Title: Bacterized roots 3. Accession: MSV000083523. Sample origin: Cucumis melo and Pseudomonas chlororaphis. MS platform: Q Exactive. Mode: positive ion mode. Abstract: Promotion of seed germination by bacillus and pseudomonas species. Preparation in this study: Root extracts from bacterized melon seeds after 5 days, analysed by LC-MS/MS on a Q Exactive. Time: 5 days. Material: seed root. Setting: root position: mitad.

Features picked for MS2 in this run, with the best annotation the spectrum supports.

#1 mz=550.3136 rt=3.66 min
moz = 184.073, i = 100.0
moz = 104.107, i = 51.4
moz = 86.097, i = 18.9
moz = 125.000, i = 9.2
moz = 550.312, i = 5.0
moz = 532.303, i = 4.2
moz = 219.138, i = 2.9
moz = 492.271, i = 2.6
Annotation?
The ion is C26H49NO9P+. Class: Glycerophospholipids.
Peak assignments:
m/z 550.312 C26H49NO9P+ precursor
m/z 532.303 C26H47NO8P+ (H2O lost)
m/z 184.073 C5H15NO4P+
m/z 125.000 C2H6O4P+
m/z 104.107 C5H14NO+
m/z 86.097 C5H12N+

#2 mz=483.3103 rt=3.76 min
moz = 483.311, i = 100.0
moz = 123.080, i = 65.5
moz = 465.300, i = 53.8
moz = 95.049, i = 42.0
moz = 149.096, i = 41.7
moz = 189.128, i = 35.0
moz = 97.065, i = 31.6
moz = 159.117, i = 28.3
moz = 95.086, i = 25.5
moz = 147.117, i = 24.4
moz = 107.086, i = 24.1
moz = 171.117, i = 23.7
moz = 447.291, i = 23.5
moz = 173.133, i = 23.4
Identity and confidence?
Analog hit: Cucurbitacin D | CC(C)(O)C=CC(=O)C(C)(O)C1C(O)CC2(C)C3CC=C4C(CC(O)C(=O)C4(C)C)C3(C)C(=O)CC12C | [M+H-2H2O]+ | delta +2.0157 | +H2. That gives C30H43O5+. The scaffold is a hypothesis.
Peak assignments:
m/z 483.311 C30H43O5+ precursor
m/z 465.300 C30H41O4+ (H2O lost)
m/z 447.291 C30H39O3+ (2 H2O lost)
m/z 189.128 C13H17O+
m/z 173.133 C13H17+
m/z 171.117 C13H15+
m/z 159.117 C12H15+
m/z 149.096 C10H13O+
m/z 147.117 C11H15+
m/z 123.080 C8H11O+
m/z 107.086 C8H11+
m/z 97.065 C6H9O+
m/z 95.086 C7H11+
m/z 95.049 C6H7O+

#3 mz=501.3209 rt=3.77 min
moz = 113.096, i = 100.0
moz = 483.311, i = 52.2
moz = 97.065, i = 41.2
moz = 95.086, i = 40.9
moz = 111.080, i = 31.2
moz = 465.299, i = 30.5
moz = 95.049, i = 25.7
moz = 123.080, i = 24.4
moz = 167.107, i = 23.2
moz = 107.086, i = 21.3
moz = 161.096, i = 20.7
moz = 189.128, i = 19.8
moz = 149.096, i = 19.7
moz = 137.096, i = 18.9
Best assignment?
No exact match. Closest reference: 3-Epi-Isocucurbitacin D, CC(C)(O)C=CC(=O)C(C)(O)C1C(O)CC2(C)C3CC=C4C(CC(=O)C(O)C4(C)C)C3(C)C(=O)CC12C ([M+H-H2O]+ 499.3054), shifted by +2.0157 (+H2). That gives C30H45O6+. The link is tentative.
Peak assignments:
m/z 483.311 C30H43O5+ (H2O lost)
m/z 465.299 C30H41O4+ (2 H2O lost)
m/z 189.128 C13H17O+
m/z 167.107 C10H15O2+
m/z 161.096 C11H13O+
m/z 149.096 C10H13O+
m/z 137.096 C9H13O+
m/z 123.080 C8H11O+
m/z 113.096 C7H13O+
m/z 111.080 C7H11O+
m/z 107.086 C8H11+
m/z 97.065 C6H9O+
m/z 95.086 C7H11+
m/z 95.049 C6H7O+

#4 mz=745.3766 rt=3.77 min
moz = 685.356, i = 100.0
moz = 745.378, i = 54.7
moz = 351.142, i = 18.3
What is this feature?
The ion is C38H58NaO13+.
Peak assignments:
m/z 745.378 C38H58NaO13+ precursor
m/z 685.356 C36H54NaO11+ (C2H4O2 lost)
m/z 351.142 C16H24NaO7+
Candidates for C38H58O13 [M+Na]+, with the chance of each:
Arvenin II, CC(=O)OC(C)(C)CCC(=O)C(C)(O)C1C(O)CC2(C)C3CC=C4C(CC(OC5OC(CO)C(O)C(O)C5O)C(=O)C4(C)C)C3(C)C(=O)CC12C (0.14)
something else (0.86)

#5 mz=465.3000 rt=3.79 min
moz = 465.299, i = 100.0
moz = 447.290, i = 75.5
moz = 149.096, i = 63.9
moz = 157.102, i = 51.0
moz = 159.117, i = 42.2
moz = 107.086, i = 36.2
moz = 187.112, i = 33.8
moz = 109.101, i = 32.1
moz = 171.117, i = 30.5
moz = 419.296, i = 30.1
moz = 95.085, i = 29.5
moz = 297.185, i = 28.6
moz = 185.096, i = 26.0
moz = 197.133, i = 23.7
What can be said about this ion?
The ion is C30H41O4+. May be an in-source fragment of 2.
Peak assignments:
m/z 465.299 C30H41O4+ precursor
m/z 447.290 C30H39O3+ (H2O lost)
m/z 419.296 C29H39O2+ (CH2O2 lost)
m/z 297.185 C20H25O2+
m/z 197.133 C15H17+
m/z 187.112 C13H15O+
m/z 185.096 C13H13O+
m/z 171.117 C13H15+
m/z 159.117 C12H15+
m/z 157.102 C12H13+
m/z 149.096 C10H13O+
m/z 109.101 C8H13+
m/z 107.086 C8H11+
m/z 95.085 C7H11+

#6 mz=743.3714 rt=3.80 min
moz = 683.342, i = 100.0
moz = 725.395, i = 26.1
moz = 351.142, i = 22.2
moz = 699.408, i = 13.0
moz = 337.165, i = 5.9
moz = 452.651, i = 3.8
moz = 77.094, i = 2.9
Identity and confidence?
No annotation.

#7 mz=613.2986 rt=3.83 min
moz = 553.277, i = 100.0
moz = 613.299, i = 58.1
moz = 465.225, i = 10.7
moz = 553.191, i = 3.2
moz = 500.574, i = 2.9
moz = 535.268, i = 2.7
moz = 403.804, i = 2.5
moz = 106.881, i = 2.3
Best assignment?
The ion is C32H46NaO10+.
Peak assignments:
m/z 613.299 C32H46NaO10+ precursor
m/z 553.277 C30H42NaO8+ (C2H4O2 lost)
m/z 465.225 C26H34NaO6+

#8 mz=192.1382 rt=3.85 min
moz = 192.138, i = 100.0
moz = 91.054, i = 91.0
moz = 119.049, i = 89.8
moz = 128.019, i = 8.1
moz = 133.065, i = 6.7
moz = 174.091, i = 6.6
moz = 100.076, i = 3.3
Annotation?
The ion is C12H18NO+. Class: Benzene and substituted derivatives.
Peak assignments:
m/z 192.138 C12H18NO+ precursor
m/z 133.065 C9H9O+ (C3H9N lost)
m/z 119.049 C8H7O+ (C4H11N lost)
m/z 91.054 C7H7+

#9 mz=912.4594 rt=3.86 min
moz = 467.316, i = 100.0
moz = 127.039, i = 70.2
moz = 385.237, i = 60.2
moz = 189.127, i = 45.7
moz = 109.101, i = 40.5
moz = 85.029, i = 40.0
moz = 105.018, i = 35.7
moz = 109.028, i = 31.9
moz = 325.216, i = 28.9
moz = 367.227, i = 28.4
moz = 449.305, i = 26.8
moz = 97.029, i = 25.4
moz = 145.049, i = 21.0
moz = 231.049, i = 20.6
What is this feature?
Likely formula C45H66O18 ([M+NH4]+, ion C45H70NO18+).
Peak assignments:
m/z 467.316 C30H43O4+
m/z 449.305 C30H41O3+
m/z 385.237 C24H33O4+
m/z 367.227 C24H31O3+
m/z 325.216 C22H29O2+
m/z 231.049 C9H11O7+
m/z 189.127 C13H17O+
m/z 145.049 C6H9O4+
m/z 127.039 C6H7O3+
m/z 109.101 C8H13+
m/z 109.028 C6H5O2+
m/z 105.018 C3H5O4+
m/z 97.029 C5H5O2+
m/z 85.029 C4H5O2+

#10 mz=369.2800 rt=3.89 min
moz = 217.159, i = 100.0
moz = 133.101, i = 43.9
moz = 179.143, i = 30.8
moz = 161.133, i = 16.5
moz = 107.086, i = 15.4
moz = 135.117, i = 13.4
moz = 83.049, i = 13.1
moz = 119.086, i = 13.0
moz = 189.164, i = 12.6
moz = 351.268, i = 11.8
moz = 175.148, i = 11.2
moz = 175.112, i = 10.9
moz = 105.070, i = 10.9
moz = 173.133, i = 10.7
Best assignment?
Precursor ion composition C25H37O2+; no structure assigned.
Peak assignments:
m/z 351.268 C25H35O+ (H2O lost)
m/z 217.159 C15H21O+
m/z 189.164 C14H21+
m/z 179.143 C12H19O+
m/z 175.148 C13H19+
m/z 175.112 C12H15O+
m/z 173.133 C13H17+
m/z 161.133 C12H17+
m/z 135.117 C10H15+
m/z 133.101 C10H13+
m/z 119.086 C9H11+
m/z 107.086 C8H11+
m/z 105.070 C8H9+
m/z 83.049 C5H7O+

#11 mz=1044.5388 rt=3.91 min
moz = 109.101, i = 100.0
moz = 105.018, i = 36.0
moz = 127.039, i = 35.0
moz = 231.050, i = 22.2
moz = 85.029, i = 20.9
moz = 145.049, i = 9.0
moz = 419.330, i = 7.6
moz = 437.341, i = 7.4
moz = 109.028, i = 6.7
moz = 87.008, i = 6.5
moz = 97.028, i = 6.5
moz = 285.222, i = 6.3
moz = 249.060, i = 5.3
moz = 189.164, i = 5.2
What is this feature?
Likely formula C51H78O21 ([M+NH4]+, ion C51H82NO21+).
Peak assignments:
m/z 437.341 C30H45O2+
m/z 419.330 C30H43O+
m/z 285.222 C20H29O+
m/z 249.060 C9H13O8+
m/z 231.050 C9H11O7+
m/z 189.164 C14H21+
m/z 145.049 C6H9O4+
m/z 127.039 C6H7O3+
m/z 109.101 C8H13+
m/z 109.028 C6H5O2+
m/z 105.018 C3H5O4+
m/z 97.028 C5H5O2+
m/z 87.008 C3H3O3+
m/z 85.029 C4H5O2+

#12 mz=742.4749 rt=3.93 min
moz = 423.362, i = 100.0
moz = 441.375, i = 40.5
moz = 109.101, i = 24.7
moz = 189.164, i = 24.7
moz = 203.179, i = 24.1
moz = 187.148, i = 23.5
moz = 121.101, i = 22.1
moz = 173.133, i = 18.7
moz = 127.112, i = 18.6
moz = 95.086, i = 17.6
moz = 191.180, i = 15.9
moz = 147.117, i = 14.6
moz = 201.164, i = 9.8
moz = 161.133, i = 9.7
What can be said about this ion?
Likely formula C39H64O12 ([M+NH4]+, ion C39H68NO12+).
Peak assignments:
m/z 441.375 C30H49O2+
m/z 423.362 C30H47O+
m/z 203.179 C15H23+
m/z 201.164 C15H21+
m/z 191.180 C14H23+
m/z 189.164 C14H21+
m/z 187.148 C14H19+
m/z 173.133 C13H17+
m/z 161.133 C12H17+
m/z 147.117 C11H15+
m/z 127.112 C8H15O+
m/z 121.101 C9H13+
m/z 109.101 C8H13+
m/z 95.086 C7H11+

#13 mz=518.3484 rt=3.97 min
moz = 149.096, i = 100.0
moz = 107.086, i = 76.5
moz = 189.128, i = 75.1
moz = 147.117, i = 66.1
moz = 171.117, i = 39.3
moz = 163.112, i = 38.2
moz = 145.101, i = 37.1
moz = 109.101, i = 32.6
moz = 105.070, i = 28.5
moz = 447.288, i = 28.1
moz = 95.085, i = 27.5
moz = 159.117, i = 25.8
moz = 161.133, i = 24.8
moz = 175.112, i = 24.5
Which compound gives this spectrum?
Likely formula C30H44O6 ([M+NH4]+, ion C30H48NO6+).
Peak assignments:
m/z 447.288 C30H39O3+ (H9NO3 lost)
m/z 189.128 C13H17O+
m/z 175.112 C12H15O+
m/z 171.117 C13H15+
m/z 163.112 C11H15O+
m/z 161.133 C12H17+
m/z 159.117 C12H15+
m/z 149.096 C10H13O+
m/z 147.117 C11H15+
m/z 145.101 C11H13+
m/z 109.101 C8H13+
m/z 107.086 C8H11+
m/z 105.070 C8H9+
m/z 95.085 C7H11+

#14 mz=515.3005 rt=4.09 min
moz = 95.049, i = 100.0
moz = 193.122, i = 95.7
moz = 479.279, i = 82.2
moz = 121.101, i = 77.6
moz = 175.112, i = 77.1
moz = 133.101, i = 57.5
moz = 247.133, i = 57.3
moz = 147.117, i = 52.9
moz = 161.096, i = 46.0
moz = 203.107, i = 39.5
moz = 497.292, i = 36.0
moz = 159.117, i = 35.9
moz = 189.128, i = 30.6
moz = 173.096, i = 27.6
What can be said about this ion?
The ion is C30H43O7+.
Peak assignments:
m/z 497.292 C30H41O6+ (H2O lost)
m/z 479.279 C30H39O5+ (2 H2O lost)
m/z 247.133 C15H19O3+
m/z 203.107 C13H15O2+
m/z 193.122 C12H17O2+
m/z 189.128 C13H17O+
m/z 175.112 C12H15O+
m/z 173.096 C12H13O+
m/z 161.096 C11H13O+
m/z 159.117 C12H15+
m/z 147.117 C11H15+
m/z 133.101 C10H13+
m/z 121.101 C9H13+
m/z 95.049 C6H7O+

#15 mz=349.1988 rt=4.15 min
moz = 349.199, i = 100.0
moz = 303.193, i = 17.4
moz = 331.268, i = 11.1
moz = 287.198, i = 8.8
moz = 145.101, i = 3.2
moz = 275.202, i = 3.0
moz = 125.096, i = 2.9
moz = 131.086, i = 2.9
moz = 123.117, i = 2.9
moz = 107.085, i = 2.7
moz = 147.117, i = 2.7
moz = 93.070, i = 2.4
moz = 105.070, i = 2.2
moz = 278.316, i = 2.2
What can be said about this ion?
Likely formula C18H30O5 ([M+Na]+, ion C18H30NaO5+).
Peak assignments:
m/z 349.199 C18H30NaO5+ precursor
m/z 303.193 C17H28NaO3+ (CH2O2 lost)
m/z 287.198 C17H28NaO2+ (CH2O3 lost)
m/z 275.202 C18H27O2+ (H3NaO3 lost)
m/z 147.117 C11H15+
m/z 145.101 C11H13+
m/z 131.086 C10H11+
m/z 125.096 C8H13O+
m/z 123.117 C9H15+
m/z 107.085 C8H11+
m/z 105.070 C8H9+
m/z 93.070 C7H9+
Candidates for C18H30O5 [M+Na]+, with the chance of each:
CCCCC1C(O)OC2OC3(C)CCC4C(C)CCC1C24OO3 (0.26)
Fusaridioic acid C, CC(=CC(=O)O)C=C(C)CC(C)CCCC(C)C(O)CC(=O)O (0.05)
CC12OC(CC=CCCCCCCCC(=O)O)C(CCC1O)O2 (0.04)
something else (0.65)

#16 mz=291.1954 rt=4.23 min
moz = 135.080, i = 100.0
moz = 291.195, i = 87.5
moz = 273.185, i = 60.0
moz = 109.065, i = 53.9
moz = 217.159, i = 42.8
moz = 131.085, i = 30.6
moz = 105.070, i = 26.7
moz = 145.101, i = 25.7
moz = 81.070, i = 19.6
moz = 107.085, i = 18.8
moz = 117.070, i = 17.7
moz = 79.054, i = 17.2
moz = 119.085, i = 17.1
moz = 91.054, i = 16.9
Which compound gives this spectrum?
The ion is C18H27O3+.
Peak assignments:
m/z 291.195 C18H27O3+ precursor
m/z 273.185 C18H25O2+ (H2O lost)
m/z 217.159 C15H21O+ (C3H6O2 lost)
m/z 145.101 C11H13+
m/z 135.080 C9H11O+
m/z 131.085 C10H11+
m/z 119.085 C9H11+
m/z 117.070 C9H9+
m/z 109.065 C7H9O+
m/z 107.085 C8H11+
m/z 105.070 C8H9+
m/z 91.054 C7H7+
m/z 81.070 C6H9+
m/z 79.054 C6H7+

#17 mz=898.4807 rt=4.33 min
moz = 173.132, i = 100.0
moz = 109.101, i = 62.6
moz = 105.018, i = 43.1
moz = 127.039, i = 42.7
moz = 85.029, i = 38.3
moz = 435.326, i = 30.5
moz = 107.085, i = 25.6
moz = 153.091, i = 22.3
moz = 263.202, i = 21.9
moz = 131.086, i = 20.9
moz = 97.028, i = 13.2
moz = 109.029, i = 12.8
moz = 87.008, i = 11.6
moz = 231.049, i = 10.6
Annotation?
Likely formula C45H68O17 ([M+NH4]+, ion C45H72NO17+).
Peak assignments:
m/z 435.326 C30H43O2+
m/z 231.049 C9H11O7+
m/z 173.132 C13H17+
m/z 153.091 C9H13O2+
m/z 131.086 C10H11+
m/z 127.039 C6H7O3+
m/z 109.101 C8H13+
m/z 109.029 C6H5O2+
m/z 107.085 C8H11+
m/z 105.018 C3H5O4+
m/z 97.028 C5H5O2+
m/z 87.008 C3H3O3+
m/z 85.029 C4H5O2+

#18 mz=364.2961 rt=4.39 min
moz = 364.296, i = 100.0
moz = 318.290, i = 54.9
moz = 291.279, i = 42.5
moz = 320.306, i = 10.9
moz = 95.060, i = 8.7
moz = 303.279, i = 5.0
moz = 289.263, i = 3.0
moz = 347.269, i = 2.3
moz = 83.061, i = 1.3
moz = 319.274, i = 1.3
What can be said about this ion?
The ion is C21H38N3O2+.
Peak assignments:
m/z 364.296 C21H38N3O2+ precursor
m/z 347.269 C21H35N2O2+ (NH3 lost)
m/z 320.306 C20H38N3+ (CO2 lost)
m/z 318.290 C20H36N3+ (CH2O2 lost)
m/z 303.279 C20H35N2+ (CH3NO2 lost)
m/z 291.279 C19H35N2+ (C2H3NO2 lost)
m/z 289.263 C19H33N2+ (C2H5NO2 lost)
m/z 95.060 C5H7N2+
Candidates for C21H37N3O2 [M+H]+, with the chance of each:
CCCCCCCCCCCCCCC1NC(C(=O)O)Cc2[nH]cnc21 (in silico) (0.14)
something else (0.86)

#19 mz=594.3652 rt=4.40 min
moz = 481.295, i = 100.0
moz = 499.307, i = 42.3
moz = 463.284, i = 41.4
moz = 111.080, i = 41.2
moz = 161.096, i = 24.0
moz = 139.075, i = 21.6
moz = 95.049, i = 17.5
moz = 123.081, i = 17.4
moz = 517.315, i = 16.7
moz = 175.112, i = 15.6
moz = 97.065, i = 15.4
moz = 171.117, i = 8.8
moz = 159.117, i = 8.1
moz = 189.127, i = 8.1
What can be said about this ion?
Likely formula C32H48O9 ([M+NH4]+, ion C32H52NO9+). Class: Steroids and steroid derivatives.
Peak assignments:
m/z 517.315 C30H45O7+ (C2H7NO2 lost)
m/z 499.307 C30H43O6+ (C2H9NO3 lost)
m/z 481.295 C30H41O5+
m/z 463.284 C30H39O4+
m/z 189.127 C13H17O+
m/z 175.112 C12H15O+
m/z 171.117 C13H15+
m/z 161.096 C11H13O+
m/z 159.117 C12H15+
m/z 139.075 C8H11O2+
m/z 123.081 C8H11O+
m/z 111.080 C7H11O+
m/z 97.065 C6H9O+
m/z 95.049 C6H7O+
Candidates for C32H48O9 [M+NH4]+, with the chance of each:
CC(=O)OC(C)(C)C=CC(=O)C(C)(O)C1C(O)CC2(C)C3C(O)C=C4C(CC(O)C(O)C4(C)C)C3(C)C(=O)CC12C (0.41)
CC(=O)OC1C(O)C(C(C)(O)C(=O)C=CC(C)(C)O)C2(C)CC(=O)C3(C)C4CC(O)C(O)C(C)(C)C4=CCC3C12C (0.04)
something else (0.55)

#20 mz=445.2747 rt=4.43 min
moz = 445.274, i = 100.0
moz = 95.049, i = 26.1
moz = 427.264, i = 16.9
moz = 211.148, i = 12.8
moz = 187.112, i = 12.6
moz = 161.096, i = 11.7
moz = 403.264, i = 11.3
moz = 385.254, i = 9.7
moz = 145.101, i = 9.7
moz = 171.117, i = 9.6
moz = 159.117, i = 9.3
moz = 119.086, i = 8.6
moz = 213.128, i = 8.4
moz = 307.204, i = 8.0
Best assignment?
Best ion formula, uncertain: C30H37O3+. Another ion of the same compound would help confirm this.
Peak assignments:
m/z 445.274 C30H37O3+ precursor
m/z 427.264 C30H35O2+ (H2O lost)
m/z 403.264 C28H35O2+ (C2H2O lost)
m/z 385.254 C28H33O+ (C2H4O2 lost)
m/z 307.204 C22H27O+
m/z 213.128 C15H17O+
m/z 211.148 C16H19+
m/z 187.112 C13H15O+
m/z 171.117 C13H15+
m/z 161.096 C11H13O+
m/z 159.117 C12H15+
m/z 145.101 C11H13+
m/z 119.086 C9H11+
m/z 95.049 C6H7O+

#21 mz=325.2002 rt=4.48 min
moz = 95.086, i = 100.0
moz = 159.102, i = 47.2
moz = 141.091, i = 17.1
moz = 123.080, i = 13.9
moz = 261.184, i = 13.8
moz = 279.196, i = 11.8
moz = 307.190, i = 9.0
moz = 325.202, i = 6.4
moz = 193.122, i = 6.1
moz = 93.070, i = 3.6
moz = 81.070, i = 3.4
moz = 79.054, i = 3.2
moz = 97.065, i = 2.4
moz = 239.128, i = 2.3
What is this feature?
The ion is C18H29O5+.
Peak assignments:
m/z 325.202 C18H29O5+ precursor
m/z 307.190 C18H27O4+ (H2O lost)
m/z 279.196 C17H27O3+ (CH2O2 lost)
m/z 261.184 C17H25O2+ (CH2O2 + H2O lost)
m/z 193.122 C12H17O2+
m/z 159.102 C8H15O3+
m/z 141.091 C8H13O2+
m/z 123.080 C8H11O+
m/z 95.086 C7H11+

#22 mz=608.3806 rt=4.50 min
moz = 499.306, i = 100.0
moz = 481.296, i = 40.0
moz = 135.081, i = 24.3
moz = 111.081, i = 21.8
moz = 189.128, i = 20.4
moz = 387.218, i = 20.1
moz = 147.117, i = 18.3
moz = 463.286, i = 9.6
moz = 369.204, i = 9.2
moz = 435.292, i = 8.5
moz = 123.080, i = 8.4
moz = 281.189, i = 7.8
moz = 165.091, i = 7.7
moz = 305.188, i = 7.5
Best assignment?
Likely formula C33H50O9 ([M+NH4]+, ion C33H54NO9+).
Peak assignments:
m/z 499.306 C30H43O6+
m/z 481.296 C30H41O5+
m/z 463.286 C30H39O4+
m/z 387.218 C23H31O5+
m/z 189.128 C13H17O+
m/z 165.091 C10H13O2+
m/z 147.117 C11H15+
m/z 135.081 C9H11O+
m/z 123.080 C8H11O+
m/z 111.081 C7H11O+

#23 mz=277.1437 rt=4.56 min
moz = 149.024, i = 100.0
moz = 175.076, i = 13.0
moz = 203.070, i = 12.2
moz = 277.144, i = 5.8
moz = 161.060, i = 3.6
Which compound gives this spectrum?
Likely formula C16H20O4 ([M+H]+, ion C16H21O4+).
Peak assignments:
m/z 277.144 C16H21O4+ precursor
m/z 203.070 C12H11O3+ (C4H10O lost)
m/z 175.076 C11H11O2+
m/z 149.024 C8H5O3+

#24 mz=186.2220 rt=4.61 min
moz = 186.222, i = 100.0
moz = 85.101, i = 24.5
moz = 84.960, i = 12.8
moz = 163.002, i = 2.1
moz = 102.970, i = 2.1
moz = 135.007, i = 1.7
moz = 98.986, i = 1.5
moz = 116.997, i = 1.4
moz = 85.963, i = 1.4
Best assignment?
The ion is C12H28N+. Class: Organonitrogen compounds.
Peak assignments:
m/z 186.222 C12H28N+ precursor
m/z 85.101 C6H13+

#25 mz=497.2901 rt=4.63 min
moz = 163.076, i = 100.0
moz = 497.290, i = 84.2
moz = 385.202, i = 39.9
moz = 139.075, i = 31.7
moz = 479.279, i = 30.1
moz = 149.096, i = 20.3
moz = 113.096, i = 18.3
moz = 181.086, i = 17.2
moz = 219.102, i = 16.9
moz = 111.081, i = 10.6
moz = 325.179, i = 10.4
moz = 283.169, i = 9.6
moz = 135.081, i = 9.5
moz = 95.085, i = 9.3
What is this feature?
The ion is C30H41O6+. Class: Steroids and steroid derivatives. May be an in-source fragment.
Peak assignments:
m/z 497.290 C30H41O6+ precursor
m/z 479.279 C30H39O5+ (H2O lost)
m/z 385.202 C23H29O5+
m/z 325.179 C21H25O3+
m/z 283.169 C19H23O2+
m/z 219.102 C13H15O3+
m/z 181.086 C10H13O3+
m/z 163.076 C10H11O2+
m/z 149.096 C10H13O+
m/z 139.075 C8H11O2+
m/z 135.081 C9H11O+
m/z 113.096 C7H13O+
m/z 111.081 C7H11O+
m/z 95.085 C7H11+

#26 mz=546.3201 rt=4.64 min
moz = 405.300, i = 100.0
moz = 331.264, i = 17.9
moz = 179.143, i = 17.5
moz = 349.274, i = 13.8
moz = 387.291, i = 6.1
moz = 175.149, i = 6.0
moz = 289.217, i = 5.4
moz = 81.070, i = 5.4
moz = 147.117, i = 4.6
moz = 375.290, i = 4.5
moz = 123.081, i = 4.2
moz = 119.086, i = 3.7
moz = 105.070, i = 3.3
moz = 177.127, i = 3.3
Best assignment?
The ion is C27H49NO8P+. Class: Glycerophospholipids.
Peak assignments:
m/z 405.300 C25H41O4+
m/z 387.291 C25H39O3+
m/z 375.290 C24H39O3+
m/z 349.274 C22H37O3+
m/z 331.264 C22H35O2+
m/z 289.217 C19H29O2+
m/z 179.143 C12H19O+
m/z 175.149 C13H19+
m/z 147.117 C11H15+
m/z 123.081 C8H11O+
m/z 81.070 C6H9+

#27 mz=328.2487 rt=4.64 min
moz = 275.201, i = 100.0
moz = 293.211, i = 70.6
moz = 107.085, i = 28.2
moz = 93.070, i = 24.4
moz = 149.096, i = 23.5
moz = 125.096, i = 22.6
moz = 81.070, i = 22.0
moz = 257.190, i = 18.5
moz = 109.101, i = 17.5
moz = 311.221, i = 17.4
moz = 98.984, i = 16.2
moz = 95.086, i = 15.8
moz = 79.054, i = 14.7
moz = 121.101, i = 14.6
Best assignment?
The ion is C18H34NO4+.
Peak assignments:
m/z 311.221 C18H31O4+ (NH3 lost)
m/z 293.211 C18H29O3+ (H2O + NH3 lost)
m/z 275.201 C18H27O2+ (2 H2O + NH3 lost)
m/z 257.190 C18H25O+ (H9NO3 lost)
m/z 149.096 C10H13O+
m/z 125.096 C8H13O+
m/z 121.101 C9H13+
m/z 109.101 C8H13+
m/z 107.085 C8H11+
m/z 95.086 C7H11+
m/z 93.070 C7H9+
m/z 81.070 C6H9+
m/z 79.054 C6H7+

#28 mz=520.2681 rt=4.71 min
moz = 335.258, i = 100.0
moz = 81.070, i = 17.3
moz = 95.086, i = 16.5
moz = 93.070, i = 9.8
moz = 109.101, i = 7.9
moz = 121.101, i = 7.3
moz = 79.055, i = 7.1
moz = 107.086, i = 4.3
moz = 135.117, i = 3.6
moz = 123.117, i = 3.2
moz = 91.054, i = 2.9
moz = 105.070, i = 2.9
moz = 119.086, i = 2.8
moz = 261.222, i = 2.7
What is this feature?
The ion is C24H43NO9P+. Class: Glycerophospholipids.
Peak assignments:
m/z 335.258 C21H35O3+
m/z 121.101 C9H13+
m/z 109.101 C8H13+
m/z 107.086 C8H11+
m/z 95.086 C7H11+
m/z 93.070 C7H9+
m/z 81.070 C6H9+
m/z 79.055 C6H7+

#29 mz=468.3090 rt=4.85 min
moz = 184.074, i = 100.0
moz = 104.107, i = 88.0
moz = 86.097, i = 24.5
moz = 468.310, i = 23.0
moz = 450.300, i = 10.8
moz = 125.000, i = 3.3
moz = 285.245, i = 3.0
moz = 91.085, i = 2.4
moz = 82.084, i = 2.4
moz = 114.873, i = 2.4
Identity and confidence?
[M+H]+ of LPC 14:0, C22H46NO7P (rule-based lipid annotation).
Peak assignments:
m/z 468.310 C22H47NO7P+ precursor
m/z 450.300 C22H45NO6P+ (H2O lost)
m/z 184.074 C5H15NO4P+
m/z 104.107 C5H14NO+
m/z 86.097 C5H12N+

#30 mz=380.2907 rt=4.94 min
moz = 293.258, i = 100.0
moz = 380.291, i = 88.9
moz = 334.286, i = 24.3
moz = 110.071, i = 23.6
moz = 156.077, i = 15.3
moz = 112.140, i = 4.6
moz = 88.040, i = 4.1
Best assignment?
Likely formula C21H37N3O3 ([M+H]+, ion C21H38N3O3+). Class: Carboxylic acids and derivatives.
Peak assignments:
m/z 380.291 C21H38N3O3+ precursor
m/z 334.286 C20H36N3O+ (CH2O2 lost)
m/z 293.258 C18H33N2O+ (C3H5NO2 lost)
m/z 156.077 C6H10N3O2+
m/z 110.071 C5H8N3+
m/z 88.040 C3H6NO2+

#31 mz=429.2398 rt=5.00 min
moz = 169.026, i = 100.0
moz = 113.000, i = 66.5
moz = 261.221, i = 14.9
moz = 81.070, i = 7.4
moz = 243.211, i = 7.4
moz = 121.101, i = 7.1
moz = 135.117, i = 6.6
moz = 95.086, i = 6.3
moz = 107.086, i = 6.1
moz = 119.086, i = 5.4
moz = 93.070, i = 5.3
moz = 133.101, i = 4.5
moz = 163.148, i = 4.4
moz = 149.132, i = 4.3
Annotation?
The ion is C22H38O6P+. Another ion of the same compound would help confirm this.
Peak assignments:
m/z 261.221 C18H29O+
m/z 243.211 C18H27+
m/z 169.026 C4H10O5P+
m/z 163.148 C12H19+
m/z 149.132 C11H17+
m/z 135.117 C10H15+
m/z 133.101 C10H13+
m/z 121.101 C9H13+
m/z 119.086 C9H11+
m/z 113.000 CH6O4P+
m/z 107.086 C8H11+
m/z 95.086 C7H11+
m/z 93.070 C7H9+
m/z 81.070 C6H9+

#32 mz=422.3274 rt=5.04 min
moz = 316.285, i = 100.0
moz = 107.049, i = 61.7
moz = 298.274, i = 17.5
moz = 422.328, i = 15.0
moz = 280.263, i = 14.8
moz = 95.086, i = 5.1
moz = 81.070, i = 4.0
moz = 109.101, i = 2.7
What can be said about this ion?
The ion is best explained as C25H44NO4+.
Peak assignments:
m/z 422.328 C25H44NO4+ precursor
m/z 316.285 C18H38NO3+
m/z 298.274 C18H36NO2+
m/z 280.263 C18H34NO+
m/z 107.049 C7H7O+
m/z 95.086 C7H11+

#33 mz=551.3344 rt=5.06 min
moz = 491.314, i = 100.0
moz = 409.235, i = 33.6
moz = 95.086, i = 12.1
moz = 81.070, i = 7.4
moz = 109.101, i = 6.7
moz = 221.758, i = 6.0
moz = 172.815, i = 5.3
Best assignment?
Likely formula C32H48O6 ([M+Na]+, ion C32H48NaO6+).
Peak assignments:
m/z 491.314 C30H44NaO4+ (C2H4O2 lost)
m/z 409.235 C24H34NaO4+
m/z 109.101 C8H13+
m/z 95.086 C7H11+
m/z 81.070 C6H9+
